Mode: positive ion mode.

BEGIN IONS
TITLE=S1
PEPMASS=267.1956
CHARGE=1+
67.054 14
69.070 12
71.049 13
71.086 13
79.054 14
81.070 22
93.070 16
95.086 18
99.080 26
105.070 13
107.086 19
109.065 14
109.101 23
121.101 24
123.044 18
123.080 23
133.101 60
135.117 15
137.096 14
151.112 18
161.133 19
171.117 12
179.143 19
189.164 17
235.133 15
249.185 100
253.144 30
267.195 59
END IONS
Composition C16H27O3+; not identified further. tR 19.7 min.
Fragment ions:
- 67.054 = C5H7+
- 69.070 = C5H9+
- 71.049 = C4H7O+
- 71.086 = C5H11+
- 79.054 = C6H7+
- 81.070 = C6H9+
- 93.070 = C7H9+
- 95.086 = C7H11+
- 99.080 = C6H11O+
- 105.070 = C8H9+
- 107.086 = C8H11+
- 109.065 = C7H9O+
- 109.101 = C8H13+
- 123.044 = C7H7O2+
- 123.080 = C8H11O+
- 133.101 = C10H13+
- 135.117 = C10H15+
- 137.096 = C9H13O+
- 151.112 = C10H15O+
- 161.133 = C12H17+
- 171.117 = C13H15+
- 179.143 = C12H19O+
- 189.164 = C14H21+
- 249.185 = C16H25O2+
- 267.195 = C16H27O3+ (precursor)

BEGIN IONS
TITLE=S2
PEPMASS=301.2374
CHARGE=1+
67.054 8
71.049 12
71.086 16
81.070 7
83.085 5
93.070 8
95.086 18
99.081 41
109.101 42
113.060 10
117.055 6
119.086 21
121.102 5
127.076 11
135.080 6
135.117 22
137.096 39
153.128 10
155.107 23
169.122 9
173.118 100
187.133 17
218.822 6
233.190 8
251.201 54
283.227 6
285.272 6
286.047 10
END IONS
C17H33O4+; most likely C17H32O4 as [M+H]+. No structure assigned. tR 20.0 min.
Fragment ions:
- 67.054 = C5H7+
- 71.049 = C4H7O+
- 71.086 = C5H11+
- 81.070 = C6H9+
- 83.085 = C6H11+
- 93.070 = C7H9+
- 95.086 = C7H11+
- 99.081 = C6H11O+
- 109.101 = C8H13+
- 113.060 = C6H9O2+
- 117.055 = C5H9O3+
- 119.086 = C9H11+
- 127.076 = C7H11O2+
- 135.080 = C9H11O+
- 135.117 = C10H15+
- 137.096 = C9H13O+
- 153.128 = C10H17O+
- 155.107 = C9H15O2+
- 169.122 = C10H17O2+
- 173.118 = C9H17O3+
- 187.133 = C10H19O3+
- 233.190 = C16H25O+
- 251.201 = C16H27O2+
- 283.227 = C17H31O3+

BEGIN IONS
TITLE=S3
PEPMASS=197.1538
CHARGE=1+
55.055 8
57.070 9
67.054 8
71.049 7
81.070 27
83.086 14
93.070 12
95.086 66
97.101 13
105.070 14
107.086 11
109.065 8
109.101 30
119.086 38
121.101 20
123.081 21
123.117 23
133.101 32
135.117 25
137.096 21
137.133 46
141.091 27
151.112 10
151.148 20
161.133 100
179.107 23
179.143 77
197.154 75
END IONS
Level 3: related to the [M+H-H2O]+ ion of 10-Hydroxydecanoic acid, O=C(O)CCCCCCCCCO, with +C2H2 (+26.0157 Da). Ion formula C12H21O2+. Likely change: C2H2 more (two carbons and a double bond). The scaffold is a hypothesis. tR 20.0 min.
Fragment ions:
- 55.055 = C4H7+
- 57.070 = C4H9+
- 67.054 = C5H7+
- 71.049 = C4H7O+
- 81.070 = C6H9+
- 83.086 = C6H11+
- 93.070 = C7H9+
- 95.086 = C7H11+
- 97.101 = C7H13+
- 105.070 = C8H9+
- 107.086 = C8H11+
- 109.065 = C7H9O+
- 109.101 = C8H13+
- 119.086 = C9H11+
- 123.081 = C8H11O+
- 133.101 = C10H13+
- 135.117 = C10H15+
- 137.096 = C9H13O+
- 137.133 = C10H17+
- 141.091 = C8H13O2+
- 161.133 = C12H17+
- 179.143 = C12H19O+
- 197.154 = C12H21O2+ (precursor)

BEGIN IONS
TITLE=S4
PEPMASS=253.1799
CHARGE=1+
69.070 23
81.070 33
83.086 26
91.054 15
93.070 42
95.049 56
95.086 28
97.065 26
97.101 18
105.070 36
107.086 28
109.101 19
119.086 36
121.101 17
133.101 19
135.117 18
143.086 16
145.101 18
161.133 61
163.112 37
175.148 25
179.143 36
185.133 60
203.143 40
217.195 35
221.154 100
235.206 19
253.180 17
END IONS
C15H25O3+; most likely C15H24O3 as [M+H]+. No structure assigned. tR 20.2 min.
Fragment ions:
- 69.070 = C5H9+
- 81.070 = C6H9+
- 83.086 = C6H11+
- 91.054 = C7H7+
- 93.070 = C7H9+
- 95.049 = C6H7O+
- 95.086 = C7H11+
- 97.065 = C6H9O+
- 97.101 = C7H13+
- 105.070 = C8H9+
- 107.086 = C8H11+
- 109.101 = C8H13+
- 119.086 = C9H11+
- 133.101 = C10H13+
- 135.117 = C10H15+
- 161.133 = C12H17+
- 163.112 = C11H15O+
- 175.148 = C13H19+
- 179.143 = C12H19O+
- 185.133 = C14H17+
- 203.143 = C14H19O+
- 221.154 = C14H21O2+
- 253.180 = C15H25O3+ (precursor)

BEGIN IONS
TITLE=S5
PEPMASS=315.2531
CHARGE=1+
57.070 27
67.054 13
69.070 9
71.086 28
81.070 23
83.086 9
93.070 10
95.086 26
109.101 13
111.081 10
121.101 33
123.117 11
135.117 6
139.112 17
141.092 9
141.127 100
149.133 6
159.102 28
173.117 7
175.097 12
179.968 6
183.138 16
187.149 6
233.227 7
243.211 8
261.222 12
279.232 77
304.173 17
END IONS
Composition C18H35O4+; not identified further. tR 20.3 min.
Fragment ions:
- 57.070 = C4H9+
- 67.054 = C5H7+
- 69.070 = C5H9+
- 71.086 = C5H11+
- 81.070 = C6H9+
- 83.086 = C6H11+
- 93.070 = C7H9+
- 95.086 = C7H11+
- 109.101 = C8H13+
- 111.081 = C7H11O+
- 123.117 = C9H15+
- 135.117 = C10H15+
- 139.112 = C9H15O+
- 141.092 = C8H13O2+
- 141.127 = C9H17O+
- 149.133 = C11H17+
- 159.102 = C8H15O3+
- 173.117 = C9H17O3+
- 175.097 = C8H15O4+
- 183.138 = C11H19O2+
- 233.227 = C17H29+
- 243.211 = C18H27+
- 261.222 = C18H29O+
- 279.232 = C18H31O2+

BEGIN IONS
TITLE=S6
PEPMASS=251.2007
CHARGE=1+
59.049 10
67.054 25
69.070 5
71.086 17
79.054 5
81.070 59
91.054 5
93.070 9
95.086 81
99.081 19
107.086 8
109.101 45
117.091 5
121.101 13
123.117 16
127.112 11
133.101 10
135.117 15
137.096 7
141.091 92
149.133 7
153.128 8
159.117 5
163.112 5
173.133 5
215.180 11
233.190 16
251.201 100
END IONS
Composition C16H27O2+; not identified further. tR 20.4 min.
Fragment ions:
- 59.049 = C3H7O+
- 67.054 = C5H7+
- 69.070 = C5H9+
- 71.086 = C5H11+
- 79.054 = C6H7+
- 81.070 = C6H9+
- 91.054 = C7H7+
- 93.070 = C7H9+
- 95.086 = C7H11+
- 99.081 = C6H11O+
- 107.086 = C8H11+
- 109.101 = C8H13+
- 117.091 = C6H13O2+
- 123.117 = C9H15+
- 127.112 = C8H15O+
- 133.101 = C10H13+
- 135.117 = C10H15+
- 137.096 = C9H13O+
- 141.091 = C8H13O2+
- 149.133 = C11H17+
- 153.128 = C10H17O+
- 163.112 = C11H15O+
- 173.133 = C13H17+
- 215.180 = C16H23+
- 233.190 = C16H25O+
- 251.201 = C16H27O2+ (precursor)

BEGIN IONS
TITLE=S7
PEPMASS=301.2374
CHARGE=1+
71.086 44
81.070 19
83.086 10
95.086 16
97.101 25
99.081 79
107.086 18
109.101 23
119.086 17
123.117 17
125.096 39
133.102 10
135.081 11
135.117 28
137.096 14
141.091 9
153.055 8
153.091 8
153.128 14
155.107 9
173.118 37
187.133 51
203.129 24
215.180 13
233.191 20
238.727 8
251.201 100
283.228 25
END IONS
C17H33O4+; most likely C17H32O4 as [M+H]+. No structure assigned. tR 20.5 min.
Fragment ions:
- 71.086 = C5H11+
- 81.070 = C6H9+
- 83.086 = C6H11+
- 95.086 = C7H11+
- 97.101 = C7H13+
- 99.081 = C6H11O+
- 107.086 = C8H11+
- 109.101 = C8H13+
- 119.086 = C9H11+
- 123.117 = C9H15+
- 125.096 = C8H13O+
- 133.102 = C10H13+
- 135.081 = C9H11O+
- 135.117 = C10H15+
- 137.096 = C9H13O+
- 141.091 = C8H13O2+
- 153.091 = C9H13O2+
- 153.128 = C10H17O+
- 155.107 = C9H15O2+
- 173.118 = C9H17O3+
- 187.133 = C10H19O3+
- 203.129 = C10H19O4+
- 215.180 = C16H23+
- 233.191 = C16H25O+
- 251.201 = C16H27O2+
- 283.228 = C17H31O3+

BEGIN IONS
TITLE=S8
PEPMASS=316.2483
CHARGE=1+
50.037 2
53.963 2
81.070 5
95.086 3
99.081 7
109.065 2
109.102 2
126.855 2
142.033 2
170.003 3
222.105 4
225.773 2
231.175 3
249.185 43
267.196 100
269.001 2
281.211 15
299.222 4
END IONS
Composition C17H34NO4+; not identified further. tR 20.7 min.
Fragment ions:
- 81.070 = C6H9+
- 99.081 = C6H11O+
- 249.185 = C16H25O2+
- 267.196 = C16H27O3+
- 281.211 = C17H29O3+
- 299.222 = C17H31O4+

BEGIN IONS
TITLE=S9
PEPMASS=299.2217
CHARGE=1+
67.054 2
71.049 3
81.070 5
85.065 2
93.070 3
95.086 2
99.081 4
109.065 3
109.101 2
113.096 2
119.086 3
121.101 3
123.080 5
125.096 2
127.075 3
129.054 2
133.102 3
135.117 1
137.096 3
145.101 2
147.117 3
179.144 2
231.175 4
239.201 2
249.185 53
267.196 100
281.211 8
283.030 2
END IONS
C17H31O4+; most likely C17H30O4 as [M+H]+. No structure assigned. tR 20.7 min.
Fragment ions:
- 81.070 = C6H9+
- 123.080 = C8H11O+
- 249.185 = C16H25O2+
- 267.196 = C16H27O3+
- 281.211 = C17H29O3+

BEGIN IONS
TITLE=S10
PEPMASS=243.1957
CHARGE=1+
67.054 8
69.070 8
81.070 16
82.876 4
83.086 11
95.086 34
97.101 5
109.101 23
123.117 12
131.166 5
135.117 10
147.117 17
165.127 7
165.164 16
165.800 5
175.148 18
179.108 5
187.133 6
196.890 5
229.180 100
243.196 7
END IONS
C14H27O3+; most likely C14H26O3 as [M+H]+. No structure assigned. tR 20.8 min.
Structure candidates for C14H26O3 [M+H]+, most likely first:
- methyl 11-oxotridecanoate, CCC(=O)CCCCCCCCCC(=O)OC: 0.13
- other: 0.87
Fragment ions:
- 67.054 = C5H7+
- 69.070 = C5H9+
- 81.070 = C6H9+
- 83.086 = C6H11+
- 95.086 = C7H11+
- 97.101 = C7H13+
- 109.101 = C8H13+
- 123.117 = C9H15+
- 147.117 = C11H15+
- 165.127 = C11H17O+
- 165.164 = C12H21+
- 175.148 = C13H19+
- 187.133 = C10H19O3+
- 229.180 = C13H25O3+
- 243.196 = C14H27O3+ (precursor)

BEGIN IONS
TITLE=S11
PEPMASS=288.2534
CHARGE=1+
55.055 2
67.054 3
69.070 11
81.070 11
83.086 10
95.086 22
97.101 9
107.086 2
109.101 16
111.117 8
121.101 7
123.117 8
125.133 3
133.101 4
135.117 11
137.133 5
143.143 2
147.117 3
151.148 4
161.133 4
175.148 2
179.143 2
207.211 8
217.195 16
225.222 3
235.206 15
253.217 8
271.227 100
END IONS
C16H34NO3+; most likely C16H30O3 as [M+NH4]+. No structure assigned. Class: Fatty Acyls. tR 20.8 min.
Fragment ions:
- 69.070 = C5H9+
- 81.070 = C6H9+
- 83.086 = C6H11+
- 95.086 = C7H11+
- 97.101 = C7H13+
- 109.101 = C8H13+
- 111.117 = C8H15+
- 123.117 = C9H15+
- 135.117 = C10H15+
- 137.133 = C10H17+
- 207.211 = C15H27+
- 217.195 = C16H25+
- 235.206 = C16H27O+
- 253.217 = C16H29O2+
- 271.227 = C16H31O3+

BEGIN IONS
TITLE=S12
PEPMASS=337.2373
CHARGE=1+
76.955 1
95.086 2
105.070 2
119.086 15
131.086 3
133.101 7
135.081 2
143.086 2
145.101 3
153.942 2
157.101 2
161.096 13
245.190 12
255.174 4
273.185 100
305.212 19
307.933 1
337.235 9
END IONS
Composition C20H33O4+; not identified further. tR 20.9 min.
Fragment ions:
- 119.086 = C9H11+
- 133.101 = C10H13+
- 161.096 = C11H13O+
- 245.190 = C17H25O+
- 273.185 = C18H25O2+
- 305.212 = C19H29O3+
- 337.235 = C20H33O4+ (precursor)

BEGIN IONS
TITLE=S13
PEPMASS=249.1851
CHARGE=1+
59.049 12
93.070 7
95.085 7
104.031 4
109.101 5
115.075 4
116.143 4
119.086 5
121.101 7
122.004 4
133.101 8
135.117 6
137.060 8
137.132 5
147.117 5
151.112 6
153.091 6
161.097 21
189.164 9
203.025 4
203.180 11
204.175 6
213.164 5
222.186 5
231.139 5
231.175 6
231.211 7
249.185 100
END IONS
Composition C16H25O2+; not identified further. tR 20.9 min.
Fragment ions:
- 59.049 = C3H7O+
- 93.070 = C7H9+
- 95.085 = C7H11+
- 109.101 = C8H13+
- 115.075 = C6H11O2+
- 119.086 = C9H11+
- 133.101 = C10H13+
- 135.117 = C10H15+
- 137.060 = C8H9O2+
- 137.132 = C10H17+
- 147.117 = C11H15+
- 151.112 = C10H15O+
- 153.091 = C9H13O2+
- 161.097 = C11H13O+
- 189.164 = C14H21+
- 203.180 = C15H23+
- 213.164 = C16H21+
- 231.175 = C16H23O+
- 249.185 = C16H25O2+ (precursor)

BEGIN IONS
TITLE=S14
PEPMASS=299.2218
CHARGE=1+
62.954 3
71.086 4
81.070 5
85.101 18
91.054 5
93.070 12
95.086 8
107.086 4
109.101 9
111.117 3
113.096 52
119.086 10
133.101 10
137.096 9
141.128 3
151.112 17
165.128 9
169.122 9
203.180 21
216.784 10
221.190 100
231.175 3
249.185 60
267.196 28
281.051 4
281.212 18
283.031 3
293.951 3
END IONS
C17H31O4+; most likely C17H30O4 as [M+H]+. No structure assigned. tR 21.1 min.
Fragment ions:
- 71.086 = C5H11+
- 81.070 = C6H9+
- 85.101 = C6H13+
- 91.054 = C7H7+
- 93.070 = C7H9+
- 95.086 = C7H11+
- 107.086 = C8H11+
- 109.101 = C8H13+
- 113.096 = C7H13O+
- 119.086 = C9H11+
- 133.101 = C10H13+
- 137.096 = C9H13O+
- 151.112 = C10H15O+
- 165.128 = C11H17O+
- 169.122 = C10H17O2+
- 203.180 = C15H23+
- 221.190 = C15H25O+
- 249.185 = C16H25O2+
- 267.196 = C16H27O3+
- 281.212 = C17H29O3+

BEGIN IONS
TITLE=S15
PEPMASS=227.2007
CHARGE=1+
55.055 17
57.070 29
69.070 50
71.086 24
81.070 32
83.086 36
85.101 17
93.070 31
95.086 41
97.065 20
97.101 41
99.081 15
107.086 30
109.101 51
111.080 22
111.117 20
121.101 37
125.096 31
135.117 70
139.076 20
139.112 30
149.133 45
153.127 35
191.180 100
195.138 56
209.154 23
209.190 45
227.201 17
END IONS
C14H27O2+; most likely C14H26O2 as [M+H]+. No structure assigned. tR 21.2 min.
Fragment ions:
- 55.055 = C4H7+
- 57.070 = C4H9+
- 69.070 = C5H9+
- 71.086 = C5H11+
- 81.070 = C6H9+
- 83.086 = C6H11+
- 85.101 = C6H13+
- 93.070 = C7H9+
- 95.086 = C7H11+
- 97.065 = C6H9O+
- 97.101 = C7H13+
- 99.081 = C6H11O+
- 107.086 = C8H11+
- 109.101 = C8H13+
- 111.080 = C7H11O+
- 111.117 = C8H15+
- 125.096 = C8H13O+
- 139.112 = C9H15O+
- 149.133 = C11H17+
- 153.127 = C10H17O+
- 191.180 = C14H23+
- 209.190 = C14H25O+
- 227.201 = C14H27O2+ (precursor)

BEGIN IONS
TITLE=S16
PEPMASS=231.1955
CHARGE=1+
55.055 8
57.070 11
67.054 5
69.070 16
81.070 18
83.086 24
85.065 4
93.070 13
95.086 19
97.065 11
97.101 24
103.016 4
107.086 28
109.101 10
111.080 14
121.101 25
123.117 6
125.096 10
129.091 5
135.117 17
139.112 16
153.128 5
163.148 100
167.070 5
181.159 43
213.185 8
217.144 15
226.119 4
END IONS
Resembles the [M+H]+ spectrum of 12-Hydroxy lauric acid (O=C(O)CCCCCCCCCCCO, m/z 217.1798); the precursor differs by +CH2. Likely C13H26O3, observed as [M+H]+. Most simply one more CH2 (methylated form or homolog), position undetermined. Treat the relationship as a lead only. tR 21.4 min.
Fragment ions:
- 55.055 = C4H7+
- 57.070 = C4H9+
- 67.054 = C5H7+
- 69.070 = C5H9+
- 81.070 = C6H9+
- 83.086 = C6H11+
- 85.065 = C5H9O+
- 93.070 = C7H9+
- 95.086 = C7H11+
- 97.065 = C6H9O+
- 97.101 = C7H13+
- 107.086 = C8H11+
- 109.101 = C8H13+
- 111.080 = C7H11O+
- 123.117 = C9H15+
- 125.096 = C8H13O+
- 129.091 = C7H13O2+
- 135.117 = C10H15+
- 153.128 = C10H17O+
- 163.148 = C12H19+
- 181.159 = C12H21O+
- 213.185 = C13H25O2+

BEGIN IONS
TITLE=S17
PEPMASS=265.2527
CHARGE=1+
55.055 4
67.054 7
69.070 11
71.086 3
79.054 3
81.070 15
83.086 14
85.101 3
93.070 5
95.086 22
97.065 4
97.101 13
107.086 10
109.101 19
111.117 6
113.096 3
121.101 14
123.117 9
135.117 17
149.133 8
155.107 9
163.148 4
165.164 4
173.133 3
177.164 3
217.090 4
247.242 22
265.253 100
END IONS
Composition C18H33O+; not identified further. Class: Fatty Acyls. tR 21.4 min.
Fragment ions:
- 55.055 = C4H7+
- 67.054 = C5H7+
- 69.070 = C5H9+
- 71.086 = C5H11+
- 79.054 = C6H7+
- 81.070 = C6H9+
- 83.086 = C6H11+
- 85.101 = C6H13+
- 93.070 = C7H9+
- 95.086 = C7H11+
- 97.065 = C6H9O+
- 97.101 = C7H13+
- 107.086 = C8H11+
- 109.101 = C8H13+
- 111.117 = C8H15+
- 113.096 = C7H13O+
- 123.117 = C9H15+
- 135.117 = C10H15+
- 149.133 = C11H17+
- 163.148 = C12H19+
- 165.164 = C12H21+
- 177.164 = C13H21+
- 247.242 = C18H31+
- 265.253 = C18H33O+ (precursor)

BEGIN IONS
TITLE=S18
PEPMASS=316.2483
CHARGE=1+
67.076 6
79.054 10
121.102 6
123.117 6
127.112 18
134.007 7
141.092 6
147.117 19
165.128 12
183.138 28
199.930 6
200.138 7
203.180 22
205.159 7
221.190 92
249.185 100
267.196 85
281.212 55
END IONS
Composition C17H34NO4+; not identified further. tR 21.4 min.
Fragment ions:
- 79.054 = C6H7+
- 123.117 = C9H15+
- 127.112 = C8H15O+
- 141.092 = C8H13O2+
- 147.117 = C11H15+
- 165.128 = C11H17O+
- 183.138 = C11H19O2+
- 203.180 = C15H23+
- 205.159 = C14H21O+
- 221.190 = C15H25O+
- 249.185 = C16H25O2+
- 267.196 = C16H27O3+
- 281.212 = C17H29O3+

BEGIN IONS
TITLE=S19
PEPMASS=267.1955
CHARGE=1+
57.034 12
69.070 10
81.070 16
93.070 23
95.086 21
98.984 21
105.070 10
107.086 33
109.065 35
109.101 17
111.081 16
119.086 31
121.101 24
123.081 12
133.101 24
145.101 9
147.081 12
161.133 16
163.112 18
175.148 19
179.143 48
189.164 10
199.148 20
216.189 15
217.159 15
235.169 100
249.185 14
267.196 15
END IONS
Composition C16H27O3+; not identified further. tR 21.4 min.
Fragment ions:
- 57.034 = C3H5O+
- 69.070 = C5H9+
- 81.070 = C6H9+
- 93.070 = C7H9+
- 95.086 = C7H11+
- 105.070 = C8H9+
- 107.086 = C8H11+
- 109.065 = C7H9O+
- 109.101 = C8H13+
- 111.081 = C7H11O+
- 119.086 = C9H11+
- 123.081 = C8H11O+
- 133.101 = C10H13+
- 145.101 = C11H13+
- 161.133 = C12H17+
- 163.112 = C11H15O+
- 175.148 = C13H19+
- 179.143 = C12H19O+
- 189.164 = C14H21+
- 199.148 = C15H19+
- 217.159 = C15H21O+
- 235.169 = C15H23O2+
- 249.185 = C16H25O2+
- 267.196 = C16H27O3+ (precursor)

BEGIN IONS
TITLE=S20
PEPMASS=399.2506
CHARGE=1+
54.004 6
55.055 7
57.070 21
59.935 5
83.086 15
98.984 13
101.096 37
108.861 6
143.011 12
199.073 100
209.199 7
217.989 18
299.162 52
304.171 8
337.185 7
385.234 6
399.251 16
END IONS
Best structure, with high confidence: Tri(butoxyethyl)phosphate, CCCCOCCOP(=O)(OCCOCCCC)OCCOCCCC (C18H39O7P, [M+H]+). Class: Organic phosphoric acids and derivatives. tR 21.6 min.
Structure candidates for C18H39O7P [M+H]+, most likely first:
- Tri(butoxyethyl)phosphate, CCCCOCCOP(=O)(OCCOCCCC)OCCOCCCC: 0.94
- other: 0.06
Fragment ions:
- 55.055 = C4H7+
- 57.070 = C4H9+ (*CCCC)
- 83.086 = C6H11+
- 98.984 = H4O4P+
- 101.096 = C6H13O+ (*CCOCCCC)
- 143.011 = C2H8O5P+
- 199.073 = C6H16O5P+
- 299.162 = C12H28O6P+ (*OP(=O)(OCCOCCCC)OCCOCCCC)
- 399.251 = C18H40O7P+ (precursor)

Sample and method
Listed for the study as a whole: Synechococcus, environmental samples
Acquired on: Q Exactive HF
Preparation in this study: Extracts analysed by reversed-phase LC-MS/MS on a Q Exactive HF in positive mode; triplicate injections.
Material: algae extract
Method: positive mode LC-MS/MS, Q Exactive HF
Project: DOM Interlab-LCMS 2021 - Lab24
MassIVE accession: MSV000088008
